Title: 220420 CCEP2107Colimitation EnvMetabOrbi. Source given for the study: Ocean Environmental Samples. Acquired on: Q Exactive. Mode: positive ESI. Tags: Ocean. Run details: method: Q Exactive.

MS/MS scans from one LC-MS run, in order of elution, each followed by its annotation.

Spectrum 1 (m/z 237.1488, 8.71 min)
strong (>30%): 121.101 [C9H13+] 159.117 [C12H15+ (C2H6O3 lost)] 205.123 [C13H17O2+ (CH4O lost)] 219.138 [C14H19O2+ (H2O lost)]
medium (5-30%): 93.070 [C7H9+] 107.086 [C8H11+] 119.086 [C9H11+] 131.086 [C10H11+] 135.117 [C10H15+] 163.075 [C10H11O2+ (C4H10O lost)] 163.112 [C11H15O+ (C3H6O2 lost)] 177.091 [C11H13O2+ (C3H8O lost)] 177.128 [C12H17O+ (C2H4O2 lost)] 237.149 [C14H21O3+ (precursor)]
Call: Likely formula C14H20O3 ([M+H]+, ion C14H21O3+). Confidence 0.89.

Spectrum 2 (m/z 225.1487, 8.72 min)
strong (>30%): 100.112 133.101 [C10H13+ (C3H8O3 lost)] 147.117 [C11H15+ (C2H6O3 lost)] 151.112 [C10H15O+ (C3H6O2 lost)] 165.128 [C11H17O+ (C2H4O2 lost)] 175.112 [C12H15O+ (CH6O2 lost)] 193.123 [C12H17O2+ (CH4O lost)] 225.149 [C13H21O3+ (precursor)]
medium (5-30%): 83.086 [C6H11+] 91.054 [C7H7+] 95.086 [C7H11+] 105.070 [C8H9+] 119.086 [C9H11+] 207.138 [C13H19O2+ (H2O lost)]
Call: The ion is C13H21O3+. Confidence 1.00.

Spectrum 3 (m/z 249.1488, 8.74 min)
strong (>30%): 203.143 [C14H19O+ (CH2O2 lost)] 231.138 [C15H19O2+ (H2O lost)] 249.149 [C15H21O3+ (precursor)]
medium (5-30%): 119.086 [C9H11+] 121.101 [C9H13+] 133.101 [C10H13+] 147.117 [C11H15+] 149.096 [C10H13O+] 161.096 [C11H13O+ (C4H8O2 lost)] 189.091 [C12H13O2+ (C3H8O lost)] 189.128 [C13H17O+ (C2H4O2 lost)] 207.138 [C13H19O2+ (C2H2O lost)] 217.123 [C14H17O2+ (CH4O lost)] 231.102
Call: The ion is C15H21O3+. Confidence 1.00.

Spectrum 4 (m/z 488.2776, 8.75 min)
strong (>30%): 104.107 [C5H14NO+] 184.074 [C5H15NO4P+]
medium (5-30%): 86.097 [C5H12N+] 89.060 93.070 [C7H9+] 95.049 [C6H7O+] 95.086 [C7H11+] 99.044 [C5H7O2+] 105.070 [C8H9+] 107.086 [C8H11+] 135.081 [C9H11O+] 149.096 [C10H13O+] 173.097 [C12H13O+] 470.267 [C24H41NO6P+ (H2O lost)]
Call: LPC 16:4, C24H42NO7P, [M+H]+; lysophosphatidylcholine by its class-specific fragments.

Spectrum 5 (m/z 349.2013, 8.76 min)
strong (>30%): 107.086 [C8H11+] 121.101 [C9H13+] 193.086 [C11H13O3+] 203.107 [C13H15O2+] 219.102 [C13H15O3+] 229.123 [C15H17O2+] 231.138 [C15H19O2+] 257.154 [C17H21O2+ (C3H8O3 lost)] 271.170 [C18H23O2+ (C2H6O3 lost)] 285.185 [C19H25O2+ (CH2O2 + H2O lost)] 313.180 [C20H25O3+ (2 H2O lost)] 331.190 [C20H27O4+ (H2O lost)] 349.201 [C20H29O5+ (precursor)]
medium (5-30%): 275.164 [C17H23O3+ (C3H6O2 lost)]
Call: The ion is C20H29O5+. Confidence 1.00.
